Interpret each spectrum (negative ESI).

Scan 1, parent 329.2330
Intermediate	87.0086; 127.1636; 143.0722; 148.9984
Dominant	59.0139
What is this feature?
Composition C18H33O5-; not identified further. It comes off at 14.7 min. Energy setting: 30.
Assigned peaks: 143.0722: C7H11O3- | 87.0086: C3H3O3- | 59.0139: C2H3O2-

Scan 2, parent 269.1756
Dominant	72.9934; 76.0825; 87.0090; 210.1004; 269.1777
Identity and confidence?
Composition C15H25O4-; not identified further. It comes off at 14.8 min. Energy setting: 30.
Assigned peaks: 269.1777: C15H25O4- (precursor) | 87.0090: C3H3O3- | 72.9934: C2HO3-

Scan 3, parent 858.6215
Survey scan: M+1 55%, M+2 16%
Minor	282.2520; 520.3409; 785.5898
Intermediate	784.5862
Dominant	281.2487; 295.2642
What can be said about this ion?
Level 3: PC 18:1_19:1 | C45H86NO8P | [M+CH3COO]-. It comes off at 14.7 min. Energy setting: 30.
Assigned peaks: 784.5862: C44H83NO8P- | 520.3409: C26H51NO7P- | 295.2642: C19H35O2- | 281.2487: C18H33O2-

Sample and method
Sample origin: Caenorhabditis elegans
Acquired on: Thermo Orbitrap ID-X Tribrid
Run details: genotype: osm-8(dr170) mutant; material: whole worms (day 1 adults); time: day 1 adult; medium: NGM plates with OP50, 51 mM NaCl; method: negative mode lipidomics, C18; sample source: C.Elegans tissue
Project: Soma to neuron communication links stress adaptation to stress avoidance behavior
